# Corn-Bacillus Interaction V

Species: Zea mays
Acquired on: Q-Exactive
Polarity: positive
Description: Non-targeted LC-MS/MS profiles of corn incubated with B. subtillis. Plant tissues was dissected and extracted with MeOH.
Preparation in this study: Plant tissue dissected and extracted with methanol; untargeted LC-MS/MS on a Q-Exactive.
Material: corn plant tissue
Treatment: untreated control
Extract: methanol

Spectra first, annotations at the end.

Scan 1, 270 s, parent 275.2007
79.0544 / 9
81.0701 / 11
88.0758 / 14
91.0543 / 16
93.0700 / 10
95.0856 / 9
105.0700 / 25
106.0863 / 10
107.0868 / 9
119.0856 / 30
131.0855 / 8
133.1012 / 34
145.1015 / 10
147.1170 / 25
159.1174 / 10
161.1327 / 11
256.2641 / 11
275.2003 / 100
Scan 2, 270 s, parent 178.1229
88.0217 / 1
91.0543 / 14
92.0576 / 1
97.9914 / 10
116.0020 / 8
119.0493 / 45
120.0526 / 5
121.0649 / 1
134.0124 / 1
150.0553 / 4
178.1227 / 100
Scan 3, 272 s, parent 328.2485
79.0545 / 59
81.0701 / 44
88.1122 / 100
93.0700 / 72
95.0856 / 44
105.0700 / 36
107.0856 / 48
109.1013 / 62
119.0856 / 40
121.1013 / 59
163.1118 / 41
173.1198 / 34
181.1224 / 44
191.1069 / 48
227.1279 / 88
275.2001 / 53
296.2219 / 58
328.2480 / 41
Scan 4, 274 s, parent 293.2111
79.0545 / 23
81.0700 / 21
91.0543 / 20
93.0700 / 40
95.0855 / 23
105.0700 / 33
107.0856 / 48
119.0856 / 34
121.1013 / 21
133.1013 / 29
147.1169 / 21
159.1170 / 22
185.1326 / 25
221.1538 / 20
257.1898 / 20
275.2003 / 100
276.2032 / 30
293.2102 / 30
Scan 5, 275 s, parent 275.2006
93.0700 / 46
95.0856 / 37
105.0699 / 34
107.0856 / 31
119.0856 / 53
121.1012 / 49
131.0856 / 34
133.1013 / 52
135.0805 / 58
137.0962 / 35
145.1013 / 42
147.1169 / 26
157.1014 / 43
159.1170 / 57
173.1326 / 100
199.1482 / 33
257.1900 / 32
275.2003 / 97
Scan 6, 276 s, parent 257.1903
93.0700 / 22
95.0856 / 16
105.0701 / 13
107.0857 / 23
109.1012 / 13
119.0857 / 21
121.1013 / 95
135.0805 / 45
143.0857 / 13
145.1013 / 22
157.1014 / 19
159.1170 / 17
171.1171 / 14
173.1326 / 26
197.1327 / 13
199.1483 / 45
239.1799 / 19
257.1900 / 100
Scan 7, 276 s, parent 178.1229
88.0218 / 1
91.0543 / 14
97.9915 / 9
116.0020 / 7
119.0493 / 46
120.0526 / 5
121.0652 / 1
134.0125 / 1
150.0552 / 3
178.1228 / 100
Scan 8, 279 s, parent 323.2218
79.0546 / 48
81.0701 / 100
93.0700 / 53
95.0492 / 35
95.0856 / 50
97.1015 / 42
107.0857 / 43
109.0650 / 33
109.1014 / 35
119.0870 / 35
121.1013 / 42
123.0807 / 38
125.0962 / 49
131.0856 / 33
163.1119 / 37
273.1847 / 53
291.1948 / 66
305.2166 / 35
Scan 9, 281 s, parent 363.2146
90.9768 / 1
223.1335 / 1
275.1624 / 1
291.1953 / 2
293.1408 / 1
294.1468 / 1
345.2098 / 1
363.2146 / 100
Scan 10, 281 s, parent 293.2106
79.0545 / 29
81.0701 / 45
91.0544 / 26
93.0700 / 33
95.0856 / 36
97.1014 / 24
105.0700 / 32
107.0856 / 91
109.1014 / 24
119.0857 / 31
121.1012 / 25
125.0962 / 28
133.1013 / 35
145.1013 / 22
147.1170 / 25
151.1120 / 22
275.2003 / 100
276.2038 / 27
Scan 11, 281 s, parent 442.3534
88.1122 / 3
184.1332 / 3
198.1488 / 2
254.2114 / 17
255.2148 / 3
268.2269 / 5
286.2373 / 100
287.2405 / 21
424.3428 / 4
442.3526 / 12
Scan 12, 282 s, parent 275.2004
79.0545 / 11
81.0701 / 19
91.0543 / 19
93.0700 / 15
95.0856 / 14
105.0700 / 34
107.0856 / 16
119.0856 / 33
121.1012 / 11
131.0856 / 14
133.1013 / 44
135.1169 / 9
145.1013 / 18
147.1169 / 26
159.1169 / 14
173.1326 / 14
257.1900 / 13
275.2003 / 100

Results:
1 (275.2007): The ion is C18H27O2+.
Peaks: 79.0544 C6H7+; 81.0701 C6H9+; 91.0543 C7H7+; 93.0700 C7H9+; 95.0856 C7H11+; 105.0700 C8H9+; 119.0856 C9H11+; 131.0855 C10H11+; 133.1012 C10H13+; 145.1015 C11H13+; 147.1170 C11H15+; 159.1174 C12H15+; 161.1327 C12H17+; 275.2003 C18H27O2+ precursor
2 (178.1229): The ion is C11H16NO+.
Peaks: 91.0543 C7H7+ loss of C4H9NO; 119.0493 C8H7O+ loss of C3H9N; 178.1227 C11H16NO+ precursor
3 (328.2485): The ion is C18H34NO4+.
Peaks: 79.0545 C6H7+; 81.0701 C6H9+; 88.1122 C5H14N+; 93.0700 C7H9+; 95.0856 C7H11+; 105.0700 C8H9+; 107.0856 C8H11+; 109.1013 C8H13+; 119.0856 C9H11+; 163.1118 C11H15O+; 173.1198 C12H15N+•; 181.1224 C11H17O2+; 227.1279 C12H19O4+; 275.2001 C18H27O2+ loss of 2 H2O + NH3; 296.2219 C17H30NO3+ loss of CH4O; 328.2480 C18H34NO4+ precursor
4 (293.2111): The ion is C18H29O3+.
Peaks: 79.0545 C6H7+; 81.0700 C6H9+; 91.0543 C7H7+; 93.0700 C7H9+; 95.0855 C7H11+; 105.0700 C8H9+; 107.0856 C8H11+; 119.0856 C9H11+; 133.1013 C10H13+; 147.1169 C11H15+; 159.1170 C12H15+; 221.1538 C14H21O2+ loss of C4H8O; 257.1898 C18H25O+ loss of 2 H2O; 275.2003 C18H27O2+ loss of H2O; 293.2102 C18H29O3+ precursor
5 (275.2006): The ion is C18H27O2+. Possibly formed in the source.
Peaks: 93.0700 C7H9+; 95.0856 C7H11+; 105.0699 C8H9+; 107.0856 C8H11+; 119.0856 C9H11+; 131.0856 C10H11+; 133.1013 C10H13+; 135.0805 C9H11O+; 137.0962 C9H13O+; 145.1013 C11H13+; 147.1169 C11H15+; 157.1014 C12H13+; 159.1170 C12H15+; 173.1326 C13H17+; 199.1482 C15H19+ loss of C3H8O2; 257.1900 C18H25O+ loss of H2O; 275.2003 C18H27O2+ precursor
6 (257.1903): The ion is C18H25O+.
Peaks: 93.0700 C7H9+; 95.0856 C7H11+; 105.0701 C8H9+; 107.0857 C8H11+; 109.1012 C8H13+; 119.0857 C9H11+; 135.0805 C9H11O+; 143.0857 C11H11+; 145.1013 C11H13+; 157.1014 C12H13+; 159.1170 C12H15+ loss of C6H10O; 171.1171 C13H15+ loss of C5H10O; 173.1326 C13H17+ loss of C5H8O; 197.1327 C15H17+ loss of C3H8O; 199.1483 C15H19+ loss of C3H6O; 239.1799 C18H23+ loss of H2O; 257.1900 C18H25O+ precursor
7 (178.1229): The ion is C11H16NO+.
Peaks: 91.0543 C7H7+ loss of C4H9NO; 119.0493 C8H7O+ loss of C3H9N; 178.1228 C11H16NO+ precursor
8 (323.2218): The ion is C19H31O4+.
Peaks: 79.0546 C6H7+; 81.0701 C6H9+; 93.0700 C7H9+; 95.0492 C6H7O+; 95.0856 C7H11+; 97.1015 C7H13+; 107.0857 C8H11+; 109.0650 C7H9O+; 109.1014 C8H13+; 123.0807 C8H11O+; 125.0962 C8H13O+; 131.0856 C10H11+; 163.1119 C11H15O+; 273.1847 C18H25O2+ loss of CH6O2; 291.1948 C18H27O3+ loss of CH4O
9 (363.2146): C19H32NaO5+; most likely C19H32O5 as [M+Na]+. No structure assigned.
Peaks: 223.1335 C13H19O3+; 275.1624 C15H24NaO3+ loss of C4H8O2; 291.1953 C18H27O3+ loss of CH5NaO2; 363.2146 C19H32NaO5+ precursor
10 (293.2106): The ion is C18H29O3+. Likely class: Fatty Acyls.
Peaks: 79.0545 C6H7+; 81.0701 C6H9+; 91.0544 C7H7+; 93.0700 C7H9+; 95.0856 C7H11+; 97.1014 C7H13+; 105.0700 C8H9+; 107.0856 C8H11+; 109.1014 C8H13+; 119.0857 C9H11+; 125.0962 C8H13O+; 133.1013 C10H13+; 145.1013 C11H13+; 147.1170 C11H15+; 151.1120 C10H15O+; 275.2003 C18H27O2+ loss of H2O
11 (442.3534): Best ion formula, uncertain: C25H48NO5+.
Peaks: 254.2114 C15H28NO2+; 268.2269 C16H30NO2+; 286.2373 C16H32NO3+; 424.3428 C25H46NO4+ loss of H2O; 442.3526 C25H48NO5+ precursor
12 (275.2004): The ion is C18H27O2+. Likely class: Fatty Acyls.
Peaks: 79.0545 C6H7+; 81.0701 C6H9+; 91.0543 C7H7+; 93.0700 C7H9+; 95.0856 C7H11+; 105.0700 C8H9+; 107.0856 C8H11+; 119.0856 C9H11+; 131.0856 C10H11+; 133.1013 C10H13+; 135.1169 C10H15+; 145.1013 C11H13+; 147.1169 C11H15+; 159.1169 C12H15+; 173.1326 C13H17+; 257.1900 C18H25O+ loss of H2O; 275.2003 C18H27O2+ precursor
